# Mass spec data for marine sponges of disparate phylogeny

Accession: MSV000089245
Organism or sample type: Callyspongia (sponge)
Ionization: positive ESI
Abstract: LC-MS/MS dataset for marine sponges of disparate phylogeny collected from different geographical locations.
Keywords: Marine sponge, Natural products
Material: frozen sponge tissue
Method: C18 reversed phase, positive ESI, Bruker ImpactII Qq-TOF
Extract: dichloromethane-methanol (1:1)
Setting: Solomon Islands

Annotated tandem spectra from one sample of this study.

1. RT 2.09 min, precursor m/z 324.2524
- Dominant (50-100%): 324.253 [C19H34NO3+ (precursor)]
- Major (15-50%): 140.071 [C7H10NO2+]
- Minor (4-15%): 322.238,166.086 [C9H12NO2+],154.049 [C7H8NO3+],128.071 [C6H10NO2+],126.055 [C6H8NO2+],109.101 [C8H13+],95.086 [C7H11+],81.070 [C6H9+]
Likely formula C19H33NO3 ([M+H]+, ion C19H34NO3+). Class: Pyrrolidines.
Possible structures for C19H33NO3 [M+H]+ (probability): Melophlin O, CCC(C)CCCCCCCCC(O)=C1C(=O)C(C)N(C)C1=O, p=0.15; Melophlin N, CC(C)CCCCCCCCCC(O)=C1C(=O)C(C)N(C)C1=O, p=0.12; Melophlin C, CCCCCCCC(C)CCCC(O)=C1C(=O)C(C)N(C)C1=O, p=0.09; melophlin B, CCCCCCCCC(C)CCC(O)=C1C(=O)C(C)N(C)C1=O, p=0.06; not listed, p=0.58

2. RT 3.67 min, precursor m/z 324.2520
- Dominant (50-100%): 324.253 [C19H34NO3+ (precursor)]
- Major (15-50%): 140.070 [C7H10NO2+]
- Minor (4-15%): 322.238,166.086 [C9H12NO2+],154.049 [C7H8NO3+],128.070 [C6H10NO2+],126.055 [C6H8NO2+],95.085 [C7H11+]
- Trace (0-4%): 81.070 [C6H9+]
Likely formula C19H33NO3 ([M+H]+, ion C19H34NO3+). Class: Pyrrolidines.
Possible structures for C19H33NO3 [M+H]+ (probability): Melophlin O, CCC(C)CCCCCCCCC(O)=C1C(=O)C(C)N(C)C1=O, p=0.15; Melophlin N, CC(C)CCCCCCCCCC(O)=C1C(=O)C(C)N(C)C1=O, p=0.12; Melophlin C, CCCCCCCC(C)CCCC(O)=C1C(=O)C(C)N(C)C1=O, p=0.09; melophlin B, CCCCCCCCC(C)CCC(O)=C1C(=O)C(C)N(C)C1=O, p=0.06; not listed, p=0.58

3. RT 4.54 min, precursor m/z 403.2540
- Dominant (50-100%): 233.149 [C10H21N2O4+],86.096 [C5H12N+]
- Major (15-50%): 284.197 [C14H26N3O3+],203.139 [C9H19N2O3+],201.123 [C9H17N2O3+],173.128 [C8H17N2O2+],171.113 [C8H15N2O2+],143.118 [C7H15N2O+]
- Minor (4-15%): 403.256 [C18H35N4O6+ (precursor)],386.248,385.245 [C18H33N4O5+ loss of H2O],314.207 [C15H28N3O4+ loss of C3H7NO2],234.152,215.139 [C10H19N2O3+],87.099,75.055 [C2H7N2O+]
Likely formula C18H34N4O6 ([M+H]+, ion C18H35N4O6+). Class: Polypeptides.

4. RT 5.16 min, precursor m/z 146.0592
- Dominant (50-100%): 146.059 [C9H8NO+ (precursor)],118.065 [C8H8N+ loss of CO],91.054 [C7H7+ loss of C2HNO]
- Major (15-50%): 117.057 [C8H7N+•]
- Minor (4-15%): 119.068,92.057
Ion formula C9H8NO+; adduct and structure open.

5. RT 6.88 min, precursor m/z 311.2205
- Dominant (50-100%): 311.221 [C18H31O4+ (precursor)]
- Minor (4-15%): 237.184 [C15H25O2+ loss of C3H6O2],155.070 [C8H11O3+],119.085 [C9H11+],107.085 [C8H11+],105.069 [C8H9+],103.038 [C4H7O3+],95.086 [C7H11+],93.069 [C7H9+],91.055 [C7H7+],81.070 [C6H9+],71.012 [C3H3O2+]
- Trace (0-4%): 109.101 [C8H13+]
Ion formula C18H31O4+; adduct and structure open.

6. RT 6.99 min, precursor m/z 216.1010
- Dominant (50-100%): 216.101 [C13H14NO2+ (precursor)],170.096 [C12H12N+ loss of CH2O2]
- Major (15-50%): 143.085 [C11H11+ loss of C2H3NO2],142.065 [C10H8N+ loss of C3H6O2],129.069 [C10H9+ loss of C3H5NO2],128.061 [C10H8+•],115.054 [C9H7+]
- Minor (4-15%): 171.099,169.087,168.079 [C12H10N+ loss of CH4O2],155.072 [C11H9N+•],153.069 [C12H9+ loss of CH5NO2],144.086,130.074,116.060,91.054 [C7H7+]
Likely formula C13H13NO2 ([M+H]+, ion C13H14NO2+).

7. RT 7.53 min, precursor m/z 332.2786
- Dominant (50-100%): 332.279 [C18H38NO4+ (precursor)]
- Minor (4-15%): 314.269 [C18H36NO3+ loss of H2O],296.259 [C18H34NO2+ loss of 2 H2O],278.247 [C18H32NO+ loss of 3 H2O],252.232 [C16H30NO+ loss of C2H8O3],146.081 [C6H12NO3+],128.070 [C6H10NO2+],80.050 [C5H6N+]
- Trace (0-4%): 315.273,248.237 [C17H30N+ loss of CH8O4],196.206 [C13H26N+],147.084,110.060 [C6H8NO+],95.085 [C7H11+]
Likely formula C18H37NO4 ([M+H]+, ion C18H38NO4+).
Possible structures for C18H37NO4 [M+H]+ (probability): batzellaside A, CCCCCCCCCCC(O)CC1CC(O)C(O)C(CO)N1, p=0.15; 1-dodecyl-2-(hydroxymethyl)piperidine-3,4,5-triol, CCCCCCCCCCCCN1CC(O)C(O)C(O)C1CO, p=0.12; CCCCCCCCCCCCC(O)C1NC(CO)C(O)C1O, p=0.04; not listed, p=0.69

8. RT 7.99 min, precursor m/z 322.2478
- Dominant (50-100%): 322.248 [C18H32N3O2+ (precursor)],104.082 [C3H10N3O+]
- Minor (4-15%): 305.222 [C18H29N2O2+ loss of NH3],140.070 [C7H10NO2+],93.070 [C7H9+],87.055 [C3H7N2O+]
- Trace (0-4%): 166.087 [C9H12NO2+],107.086 [C8H11+],95.085 [C7H11+],81.070 [C6H9+],79.054 [C6H7+]
Likely formula C18H31N3O2 ([M+H]+, ion C18H32N3O2+).

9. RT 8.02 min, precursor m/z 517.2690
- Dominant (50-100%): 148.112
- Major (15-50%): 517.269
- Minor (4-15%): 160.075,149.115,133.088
Unassigned.

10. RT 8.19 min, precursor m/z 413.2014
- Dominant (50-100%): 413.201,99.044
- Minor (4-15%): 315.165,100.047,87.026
No confident match or formula.

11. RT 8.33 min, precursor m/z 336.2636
- Dominant (50-100%): 336.264 [C19H34N3O2+ (precursor)],104.082 [C3H10N3O+]
- Major (15-50%): 87.056 [C3H7N2O+]
- Minor (4-15%): 319.238 [C19H31N2O2+ loss of NH3]
- Trace (0-4%): 93.070 [C7H9+],79.054 [C6H7+]
Likely formula C19H33N3O2 ([M+H]+, ion C19H34N3O2+).

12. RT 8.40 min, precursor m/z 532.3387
- Dominant (50-100%): 532.341 [C27H51NO7P+ (precursor)],100.112 [C6H14N+]
- Major (15-50%): 198.089 [C6H17NO4P+],195.042 [C6H12O5P+]
- Minor (4-15%): 530.279,514.330 [C27H49NO6P+ loss of H2O],475.235,298.142 [C11H25NO6P+],254.116,180.078 [C6H15NO3P+],139.015 [C3H8O4P+],118.123 [C6H16NO+]
- Trace (0-4%): 101.116,98.984 [H4O4P+],85.089
Level 4: C27H50NO7P | [M+H]+.

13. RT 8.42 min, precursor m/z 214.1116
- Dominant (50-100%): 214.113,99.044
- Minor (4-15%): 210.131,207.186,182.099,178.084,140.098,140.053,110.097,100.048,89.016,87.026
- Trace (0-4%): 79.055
Unknown.

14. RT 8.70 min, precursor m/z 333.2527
- Dominant (50-100%): 87.056 [C3H7N2O+]
- Major (15-50%): 333.254 [C20H33N2O2+ (precursor)]
Ion formula C20H33N2O2+; adduct and structure open. This ion alone may not settle the call.

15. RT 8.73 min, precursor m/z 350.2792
- Dominant (50-100%): 350.281 [C20H36N3O2+ (precursor)],104.082 [C3H10N3O+]
- Minor (4-15%): 333.254 [C20H33N2O2+ loss of NH3],87.056 [C3H7N2O+]
- Trace (0-4%): 93.070 [C7H9+],79.055 [C6H7+]
Likely formula C20H35N3O2 ([M+H]+, ion C20H36N3O2+).

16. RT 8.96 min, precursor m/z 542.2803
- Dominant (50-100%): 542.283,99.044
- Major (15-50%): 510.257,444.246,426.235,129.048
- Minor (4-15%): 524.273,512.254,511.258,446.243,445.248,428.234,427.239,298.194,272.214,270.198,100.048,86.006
Unknown.

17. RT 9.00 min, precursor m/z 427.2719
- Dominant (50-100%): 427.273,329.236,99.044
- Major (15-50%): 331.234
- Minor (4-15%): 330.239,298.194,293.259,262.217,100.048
Unknown.

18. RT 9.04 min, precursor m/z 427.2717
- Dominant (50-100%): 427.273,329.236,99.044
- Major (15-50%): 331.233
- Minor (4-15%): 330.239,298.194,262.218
Unknown.

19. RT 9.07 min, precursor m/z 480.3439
- Dominant (50-100%): 480.346 [C24H51NO6P+ (precursor)],184.073 [C5H15NO4P+],104.107 [C5H14NO+]
- Major (15-50%): 125.000 [C2H6O4P+],86.097 [C5H12N+]
- Minor (4-15%): 478.330,166.063 [C5H13NO3P+],105.110
Likely formula C24H50NO6P ([M+H]+, ion C24H51NO6P+). Class: Glycerophospholipids.

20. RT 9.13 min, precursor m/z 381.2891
- Dominant (50-100%): 381.291 [C25H37N2O+ (precursor)],144.081 [C10H10N+]
- Minor (4-15%): 161.107 [C10H13N2+],147.116 [C11H15+],145.084,133.100 [C10H13+],123.117 [C9H15+],109.101 [C8H13+],107.086 [C8H11+],105.070 [C8H9+],95.086 [C7H11+],81.069 [C6H9+]
Likely formula C25H36N2O ([M+H]+, ion C25H37N2O+).
Possible structures for C25H36N2O [M+H]+ (probability): CC(C)=CCCC(C)=CCCC(C)CC(=O)NCCc1c[nH]c2ccccc12 (in silico), p=0.16; not listed, p=0.84
